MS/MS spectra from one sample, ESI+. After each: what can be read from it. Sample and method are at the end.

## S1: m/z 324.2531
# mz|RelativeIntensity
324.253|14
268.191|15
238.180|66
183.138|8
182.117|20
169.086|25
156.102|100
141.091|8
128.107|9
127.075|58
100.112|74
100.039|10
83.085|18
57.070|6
Likely formula C19H33NO3 ([M+H]+, ion C19H34NO3+). Confidence 0.95. It comes off at 18.9 min.
Annotated peaks: 57.070 C4H9+; 83.085 C6H11+; 100.039 C4H6NO2+; 100.112 C6H14N+; 127.075 C7H11O2+; 128.107 C7H14NO+; 141.091 C8H13O2+; 156.102 C8H14NO2+; 169.086 C9H13O3+; 182.117 C10H16NO2+; 183.138 C11H19O2+; 238.180 C14H24NO2+; 268.191 C15H26NO3+; 324.253 C19H34NO3+ precursor

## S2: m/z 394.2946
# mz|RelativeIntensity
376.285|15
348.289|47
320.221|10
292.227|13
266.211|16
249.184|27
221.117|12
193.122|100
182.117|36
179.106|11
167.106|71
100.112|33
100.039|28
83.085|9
The ion is C23H40NO4+. Confidence 1.00. It comes off at 18.9 min.
Annotated peaks: 83.085 C6H11+; 100.039 C4H6NO2+; 100.112 C6H14N+; 167.106 C10H15O2+; 179.106 C11H15O2+; 182.117 C10H16NO2+; 193.122 C12H17O2+; 221.117 C13H17O3+; 249.184 C16H25O2+; 266.211 C16H28NO2+; 292.227 C18H30NO2+; 320.221 C19H30NO3+; 348.289 C22H38NO2+; 376.285 C23H38NO3+

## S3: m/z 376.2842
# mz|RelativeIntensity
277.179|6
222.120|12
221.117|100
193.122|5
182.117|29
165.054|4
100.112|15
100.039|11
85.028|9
The ion is C23H38NO3+. Confidence 0.97. It comes off at 19.0 min.
Annotated peaks: 85.028 C4H5O2+; 100.039 C4H6NO2+; 100.112 C6H14N+; 165.054 C9H9O3+; 182.117 C10H16NO2+; 193.122 C12H17O2+; 221.117 C13H17O3+; 277.179 C17H25O3+

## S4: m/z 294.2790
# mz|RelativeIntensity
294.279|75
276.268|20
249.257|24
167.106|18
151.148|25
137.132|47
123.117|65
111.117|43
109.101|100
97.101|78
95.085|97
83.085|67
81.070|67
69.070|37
Likely formula C19H35NO ([M+H]+, ion C19H36NO+). Confidence 0.85. It comes off at 19.0 min.
Annotated peaks: 69.070 C5H9+; 81.070 C6H9+; 83.085 C6H11+; 95.085 C7H11+; 97.101 C7H13+; 109.101 C8H13+; 111.117 C8H15+; 123.117 C9H15+; 137.132 C10H17+; 151.148 C11H19+; 249.257 C18H33+; 276.268 C19H34N+; 294.279 C19H36NO+ precursor

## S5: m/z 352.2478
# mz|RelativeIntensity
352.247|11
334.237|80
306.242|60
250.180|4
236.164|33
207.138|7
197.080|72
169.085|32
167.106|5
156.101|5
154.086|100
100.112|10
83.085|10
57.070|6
The ion is C20H34NO4+. Confidence 1.00. It comes off at 19.0 min.
Annotated peaks: 57.070 C4H9+; 83.085 C6H11+; 100.112 C6H14N+; 154.086 C8H12NO2+; 156.101 C8H14NO2+; 167.106 C10H15O2+; 169.085 C9H13O3+; 197.080 C10H13O4+; 207.138 C13H19O2+; 236.164 C14H22NO2+; 250.180 C15H24NO2+; 306.242 C19H32NO2+; 334.237 C20H32NO3+; 352.247 C20H34NO4+ precursor

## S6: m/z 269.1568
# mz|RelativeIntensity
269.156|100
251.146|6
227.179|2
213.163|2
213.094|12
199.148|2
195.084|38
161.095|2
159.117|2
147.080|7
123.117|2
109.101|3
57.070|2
Likely formula C15H24O2S ([M+H]+, ion C15H25O2S+). Confidence 0.92. It comes off at 19.1 min.
Annotated peaks: 57.070 C4H9+; 109.101 C8H13+; 123.117 C9H15+; 147.080 C10H11O+; 159.117 C12H15+; 161.095 C11H13O+; 195.084 C11H15OS+; 199.148 C15H19+; 213.094 C11H17O2S+; 251.146 C15H23OS+; 269.156 C15H25O2S+ precursor

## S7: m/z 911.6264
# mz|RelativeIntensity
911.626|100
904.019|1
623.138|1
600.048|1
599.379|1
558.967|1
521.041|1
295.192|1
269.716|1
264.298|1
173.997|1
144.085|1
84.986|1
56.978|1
No annotation. It comes off at 19.1 min.

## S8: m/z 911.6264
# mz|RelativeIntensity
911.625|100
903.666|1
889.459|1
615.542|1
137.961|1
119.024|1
No confident match or formula. It comes off at 19.2 min.

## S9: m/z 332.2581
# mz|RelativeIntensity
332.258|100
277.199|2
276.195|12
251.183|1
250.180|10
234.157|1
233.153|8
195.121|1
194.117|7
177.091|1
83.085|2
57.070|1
Likely formula C21H33NO2 ([M+H]+, ion C21H34NO2+). Likely class: Benzene and substituted derivatives. Confidence 0.99. It comes off at 19.2 min.
Possible structures for C21H33NO2 [M+H]+ (probability): 0.43 3,5-ditert-butyl-N-cyclohexyl-4-hydroxybenzamide, CC(C)(C)c1cc(C(=O)NC2CCCCC2)cc(C(C)(C)C)c1O; 0.03 CC(C)(C)c1cc(C2=NC(C(C)(C)C)CO2)c(O)c(C(C)(C)C)c1; 0.54 none of these
Annotated peaks: 57.070 C4H9+; 83.085 C6H11+; 177.091 C11H13O2+; 194.117 C11H16NO2+; 233.153 C15H21O2+; 250.180 C15H24NO2+; 276.195 C17H26NO2+; 332.258 C21H34NO2+ precursor

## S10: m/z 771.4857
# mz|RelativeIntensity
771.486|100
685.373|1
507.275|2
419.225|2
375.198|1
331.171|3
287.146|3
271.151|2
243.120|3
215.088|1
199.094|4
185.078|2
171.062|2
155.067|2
Likely formula C39H72O13 ([M+Na]+, ion C39H72NaO13+). Likely class: Benzene and substituted derivatives. Confidence 0.97. It comes off at 19.3 min.
Annotated peaks: 155.067 C6H12NaO3+; 171.062 C6H12NaO4+; 185.078 C7H14NaO4+; 199.094 C8H16NaO4+; 215.088 C8H16NaO5+; 243.120 C10H20NaO5+; 271.151 C12H24NaO5+; 287.146 C12H24NaO6+; 331.171 C14H28NaO7+; 375.198 C16H32NaO8+; 419.225 C18H36NaO9+; 507.275 C22H44NaO11+; 771.486 C39H72NaO13+ precursor

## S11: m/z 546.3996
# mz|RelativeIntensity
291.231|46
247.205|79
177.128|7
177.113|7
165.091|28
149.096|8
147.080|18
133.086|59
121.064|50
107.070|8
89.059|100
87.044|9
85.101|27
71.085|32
Likely formula C29H52O8 ([M+NH4]+, ion C29H56NO8+). Likely class: Phenol ethers. Confidence 0.98. It comes off at 19.4 min.
Possible structures for C29H52O8 [M+NH4]+ (probability): 0.49 CCCCCCCCCc1ccc(OCCOCCOCCOCCOCCOCCOCCO)cc1; 0.06 CCCCCCC(C)(C)c1ccc(OCCOCCOCCOCCOCCOCCOCCO)cc1; 0.05 CCC(C)CCC(CC)c1ccc(OCCOCCOCCOCCOCCOCCOCCO)cc1; 0.03 CC(C)CCCCCCc1ccc(OCCOCCOCCOCCOCCOCCOCCO)cc1; 0.37 none of these
Annotated peaks: 71.085 C5H11+; 85.101 C6H13+; 87.044 C4H7O2+; 107.070 C4H11O3+; 121.064 C8H9O+; 147.080 C10H11O+; 149.096 C10H13O+; 165.091 C10H13O2+; 177.128 C12H17O+; 247.205 C17H27O+; 291.231 C19H31O2+

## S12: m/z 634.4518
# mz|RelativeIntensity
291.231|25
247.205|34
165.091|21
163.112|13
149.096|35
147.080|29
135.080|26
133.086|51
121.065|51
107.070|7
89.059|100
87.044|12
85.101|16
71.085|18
Tentative: Nonoxynol-9 (C33H60O10, [M+NH4]+), CCCCCCCCCc1ccc(OCCOCCOCCOCCOCCOCCOCCOCCOCCO)cc1, or a close isomer. It comes off at 19.5 min.
Annotated peaks: 71.085 C5H11+; 85.101 C6H13+; 87.044 C4H7O2+; 89.059 C4H9O2+; 107.070 C4H11O3+; 121.065 C8H9O+; 133.086 C6H13O3+; 135.080 C9H11O+; 147.080 C10H11O+; 149.096 C10H13O+; 163.112 C11H15O+; 165.091 C10H13O2+; 247.205 C17H27O+; 291.231 C19H31O2+

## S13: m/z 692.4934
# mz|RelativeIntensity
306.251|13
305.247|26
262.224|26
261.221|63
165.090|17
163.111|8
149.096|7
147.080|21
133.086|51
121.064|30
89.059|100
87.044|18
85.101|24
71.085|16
Likely formula C36H66O11 ([M+NH4]+, ion C36H70NO11+). Confidence 0.96. It comes off at 19.7 min.
Possible structures for C36H66O11 [M+NH4]+ (probability): 0.11 CCCCCCCCCCc1ccc(OCCOCCOCCOCCOCCOCCOCCOCCOCCOCCO)cc1 (in silico); 0.03 CCCCCCCCCCc1ccccc1OCCOCCOCCOCCOCCOCCOCCOCCOCCOCCO; 0.86 none of these
Annotated peaks: 71.085 C5H11+; 85.101 C6H13+; 87.044 C4H7O2+; 89.059 C4H9O2+; 121.064 C8H9O+; 133.086 C6H13O3+; 147.080 C10H11O+; 149.096 C10H13O+; 163.111 C11H15O+; 165.090 C10H13O2+; 261.221 C18H29O+; 305.247 C20H33O2+

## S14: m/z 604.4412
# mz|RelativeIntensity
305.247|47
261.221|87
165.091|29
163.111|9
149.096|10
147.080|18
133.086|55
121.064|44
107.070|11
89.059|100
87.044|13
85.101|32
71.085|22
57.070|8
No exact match. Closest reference: Nonoxynol-9, CCCCCCCCCc1ccc(OCCOCCOCCOCCOCCOCCOCCOCCOCCO)cc1 ([M+NH4]+ 634.4525), shifted by -30.0106 (-CH2O). Likely C32H58O9, observed as [M+NH4]+. The formula is firmer than the structure. It comes off at 19.7 min.
Annotated peaks: 57.070 C4H9+; 71.085 C5H11+; 85.101 C6H13+; 87.044 C4H7O2+; 107.070 C4H11O3+; 121.064 C8H9O+; 147.080 C10H11O+; 149.096 C10H13O+; 163.111 C11H15O+; 165.091 C10H13O2+; 261.221 C18H29O+; 305.247 C20H33O2+

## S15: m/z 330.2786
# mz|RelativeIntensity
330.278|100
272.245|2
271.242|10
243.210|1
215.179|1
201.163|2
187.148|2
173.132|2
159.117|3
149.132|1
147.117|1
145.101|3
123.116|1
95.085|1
The ion is C22H36NO+. Confidence 0.95. It comes off at 19.8 min.
Annotated peaks: 95.085 C7H11+; 123.116 C9H15+; 145.101 C11H13+; 147.117 C11H15+; 149.132 C11H17+; 159.117 C12H15+; 173.132 C13H17+; 187.148 C14H19+; 201.163 C15H21+; 215.179 C16H23+; 243.210 C18H27+; 271.242 C20H31+; 330.278 C22H36NO+ precursor

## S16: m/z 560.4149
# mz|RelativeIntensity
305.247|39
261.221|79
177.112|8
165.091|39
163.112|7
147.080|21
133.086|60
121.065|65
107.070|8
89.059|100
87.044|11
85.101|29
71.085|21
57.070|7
Likely formula C30H54O8 ([M+NH4]+, ion C30H58NO8+). Confidence 0.96. It comes off at 19.8 min.
Annotated peaks: 57.070 C4H9+; 71.085 C5H11+; 85.101 C6H13+; 87.044 C4H7O2+; 107.070 C4H11O3+; 121.065 C8H9O+; 147.080 C10H11O+; 163.112 C11H15O+; 165.091 C10H13O2+; 261.221 C18H29O+; 305.247 C20H33O2+

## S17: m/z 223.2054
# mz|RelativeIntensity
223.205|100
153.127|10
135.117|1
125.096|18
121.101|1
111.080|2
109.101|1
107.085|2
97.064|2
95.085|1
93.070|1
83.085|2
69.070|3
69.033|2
Likely formula C15H26O ([M+H]+, ion C15H27O+). Confidence 0.99. It comes off at 19.8 min.
Possible structures for C15H26O [M+H]+ (probability): 0.43 3-heptyl-5,5-dimethylcyclohex-2-en-1-one, CCCCCCCC1=CC(=O)CC(C)(C)C1; 0.57 none of these
Annotated peaks: 69.033 C4H5O+; 69.070 C5H9+; 83.085 C6H11+; 93.070 C7H9+; 95.085 C7H11+; 97.064 C6H9O+; 107.085 C8H11+; 109.101 C8H13+; 111.080 C7H11O+; 121.101 C9H13+; 125.096 C8H13O+; 135.117 C10H15+; 153.127 C10H17O+; 223.205 C15H27O+ precursor

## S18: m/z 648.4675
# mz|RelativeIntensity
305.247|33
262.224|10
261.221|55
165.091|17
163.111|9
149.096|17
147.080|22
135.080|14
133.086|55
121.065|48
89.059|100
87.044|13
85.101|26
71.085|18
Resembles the [M+NH4]+ spectrum of Nonoxynol-9 (CCCCCCCCCc1ccc(OCCOCCOCCOCCOCCOCCOCCOCCOCCO)cc1, m/z 634.4525); the precursor differs by +CH2. That gives C34H62O10 ([M+NH4]+). Most simply one more CH2 (methylated form or homolog), position undetermined. The formula is firmer than the structure. It comes off at 19.9 min.
Annotated peaks: 71.085 C5H11+; 85.101 C6H13+; 87.044 C4H7O2+; 121.065 C8H9O+; 135.080 C9H11O+; 147.080 C10H11O+; 149.096 C10H13O+; 163.111 C11H15O+; 165.091 C10H13O2+; 261.221 C18H29O+; 305.247 C20H33O2+

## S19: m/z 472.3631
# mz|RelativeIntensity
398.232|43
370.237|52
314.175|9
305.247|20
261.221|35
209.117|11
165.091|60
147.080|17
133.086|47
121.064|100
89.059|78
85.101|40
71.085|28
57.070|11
Likely formula C26H46O6 ([M+NH4]+, ion C26H50NO6+). Confidence 0.97. It comes off at 19.9 min.
Annotated peaks: 57.070 C4H9+; 71.085 C5H11+; 85.101 C6H13+; 121.064 C8H9O+; 147.080 C10H11O+; 165.091 C10H13O2+; 209.117 C12H17O3+

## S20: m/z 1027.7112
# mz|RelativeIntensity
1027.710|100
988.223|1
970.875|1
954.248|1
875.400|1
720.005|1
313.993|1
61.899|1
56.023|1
No annotation. It comes off at 20.0 min.

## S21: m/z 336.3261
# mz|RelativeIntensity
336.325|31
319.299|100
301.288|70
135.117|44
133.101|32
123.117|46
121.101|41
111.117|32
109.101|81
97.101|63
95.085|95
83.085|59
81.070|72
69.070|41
Likely formula C22H41NO ([M+H]+, ion C22H42NO+). Confidence 0.95. It comes off at 20.0 min.
Annotated peaks: 69.070 C5H9+; 81.070 C6H9+; 83.085 C6H11+; 95.085 C7H11+; 97.101 C7H13+; 109.101 C8H13+; 111.117 C8H15+; 121.101 C9H13+; 123.117 C9H15+; 133.101 C10H13+; 135.117 C10H15+; 301.288 C22H37+; 319.299 C22H39O+; 336.325 C22H42NO+ precursor

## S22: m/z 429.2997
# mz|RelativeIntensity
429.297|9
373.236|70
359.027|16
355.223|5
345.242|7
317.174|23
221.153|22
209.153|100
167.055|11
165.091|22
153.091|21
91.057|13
Likely formula C27H40O4 ([M+H]+, ion C27H41O4+). Confidence 0.97. It comes off at 20.1 min.
Annotated peaks: 153.091 C9H13O2+; 165.091 C10H13O2+; 209.153 C13H21O2+; 221.153 C14H21O2+; 317.174 C19H25O4+; 345.242 C22H33O3+; 373.236 C23H33O4+; 429.297 C27H41O4+ precursor

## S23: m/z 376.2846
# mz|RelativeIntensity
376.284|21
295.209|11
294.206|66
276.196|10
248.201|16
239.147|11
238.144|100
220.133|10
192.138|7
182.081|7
The ion is C23H38NO3+. Confidence 0.99. It comes off at 20.2 min.
Annotated peaks: 182.081 C9H12NO3+; 192.138 C12H18NO+; 220.133 C13H18NO2+; 238.144 C13H20NO3+; 248.201 C16H26NO+; 276.196 C17H26NO2+; 294.206 C17H28NO3+; 376.284 C23H38NO3+ precursor

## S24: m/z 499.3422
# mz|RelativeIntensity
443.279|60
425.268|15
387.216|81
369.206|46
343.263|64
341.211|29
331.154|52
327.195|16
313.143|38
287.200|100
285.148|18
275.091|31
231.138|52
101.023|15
The ion is C31H47O5+. Confidence 0.96. It comes off at 20.2 min.
Annotated peaks: 101.023 C4H5O3+; 231.138 C15H19O2+; 275.091 C15H15O5+; 285.148 C18H21O3+; 287.200 C19H27O2+; 313.143 C19H21O4+; 327.195 C21H27O3+; 331.154 C19H23O5+; 341.211 C22H29O3+; 343.263 C23H35O2+; 369.206 C23H29O4+; 387.216 C23H31O5+; 425.268 C27H37O4+; 443.279 C27H39O5+

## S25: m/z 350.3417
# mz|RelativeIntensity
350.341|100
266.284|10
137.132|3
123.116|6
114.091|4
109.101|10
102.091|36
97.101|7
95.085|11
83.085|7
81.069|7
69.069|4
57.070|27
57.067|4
Likely formula C23H43NO ([M+H]+, ion C23H44NO+). Confidence 0.93. It comes off at 20.4 min.
Annotated peaks: 57.070 C4H9+; 69.069 C5H9+; 81.069 C6H9+; 83.085 C6H11+; 95.085 C7H11+; 97.101 C7H13+; 102.091 C5H12NO+; 109.101 C8H13+; 114.091 C6H12NO+; 123.116 C9H15+; 137.132 C10H17+; 266.284 C18H36N+; 350.341 C23H44NO+ precursor

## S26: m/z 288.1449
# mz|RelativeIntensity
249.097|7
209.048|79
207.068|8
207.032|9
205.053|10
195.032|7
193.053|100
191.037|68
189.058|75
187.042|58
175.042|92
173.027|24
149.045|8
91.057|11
No annotation. It comes off at 20.6 min.

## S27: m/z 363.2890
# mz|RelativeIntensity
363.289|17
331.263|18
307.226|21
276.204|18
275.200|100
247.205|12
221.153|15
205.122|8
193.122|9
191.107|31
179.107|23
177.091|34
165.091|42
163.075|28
Ion formula probably C23H39O3+. Confidence 0.77. It comes off at 21.2 min.
Annotated peaks: 163.075 C10H11O2+; 165.091 C10H13O2+; 177.091 C11H13O2+; 179.107 C11H15O2+; 191.107 C12H15O2+; 193.122 C12H17O2+; 205.122 C13H17O2+; 221.153 C14H21O2+; 247.205 C17H27O+; 275.200 C18H27O2+; 307.226 C19H31O3+; 331.263 C22H35O2+; 363.289 C23H39O3+ precursor

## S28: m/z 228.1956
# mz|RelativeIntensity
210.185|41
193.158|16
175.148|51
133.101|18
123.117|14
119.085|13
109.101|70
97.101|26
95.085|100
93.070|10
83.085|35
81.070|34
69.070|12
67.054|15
The ion is C13H26NO2+. Confidence 1.00. It comes off at 21.2 min.
Annotated peaks: 67.054 C5H7+; 69.070 C5H9+; 81.070 C6H9+; 83.085 C6H11+; 93.070 C7H9+; 95.085 C7H11+; 97.101 C7H13+; 109.101 C8H13+; 119.085 C9H11+; 123.117 C9H15+; 133.101 C10H13+; 175.148 C13H19+; 193.158 C13H21O+; 210.185 C13H24NO+

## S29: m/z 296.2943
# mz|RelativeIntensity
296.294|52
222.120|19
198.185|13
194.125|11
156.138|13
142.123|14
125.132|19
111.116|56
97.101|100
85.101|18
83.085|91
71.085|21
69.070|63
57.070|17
Likely formula C19H37NO ([M+H]+, ion C19H38NO+). Confidence 0.97. It comes off at 21.4 min.
Annotated peaks: 57.070 C4H9+; 69.070 C5H9+; 71.085 C5H11+; 83.085 C6H11+; 85.101 C6H13+; 97.101 C7H13+; 111.116 C8H15+; 125.132 C9H17+; 142.123 C8H16NO+; 156.138 C9H18NO+; 198.185 C12H24NO+; 296.294 C19H38NO+ precursor

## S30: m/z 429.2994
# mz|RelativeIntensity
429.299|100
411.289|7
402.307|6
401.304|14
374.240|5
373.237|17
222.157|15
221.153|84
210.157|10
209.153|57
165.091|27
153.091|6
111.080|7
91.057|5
Likely formula C27H40O4 ([M+H]+, ion C27H41O4+). Confidence 0.98. It comes off at 21.6 min.
Annotated peaks: 111.080 C7H11O+; 153.091 C9H13O2+; 165.091 C10H13O2+; 209.153 C13H21O2+; 221.153 C14H21O2+; 373.237 C23H33O4+; 401.304 C26H41O3+; 411.289 C27H39O3+; 429.299 C27H41O4+ precursor

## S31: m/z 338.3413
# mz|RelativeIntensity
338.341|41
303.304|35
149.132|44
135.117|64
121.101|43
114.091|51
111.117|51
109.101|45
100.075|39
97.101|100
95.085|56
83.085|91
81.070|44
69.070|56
Lipid FA 22:1 amide (C22H43NO, [M+H]+), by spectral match. It comes off at 22.2 min.
Annotated peaks: 69.070 C5H9+; 81.070 C6H9+; 83.085 C6H11+; 95.085 C7H11+; 97.101 C7H13+; 100.075 C5H10NO+; 109.101 C8H13+; 111.117 C8H15+; 114.091 C6H12NO+; 121.101 C9H13+; 135.117 C10H15+; 149.132 C11H17+; 303.304 C22H39+; 338.341 C22H44NO+ precursor

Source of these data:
Source: Ostreopsis
Instrument: LTQ Orbitrap Elite
Study design: Non-targeted LC-MS/MS of the exometabolome of an Ostreopsis dinoflagellate culture. Supernatant was extracted on PPL cartridges at pH 2 and pH 8 and compared with blanks and a palytoxin standard.
Run details: material: culture supernatant; extract: PPL solid phase extraction at pH 8
Project: Non-targted LC-MS/MS of Ostreopsis exometabolome from culture PPL extracts and PLTX standard
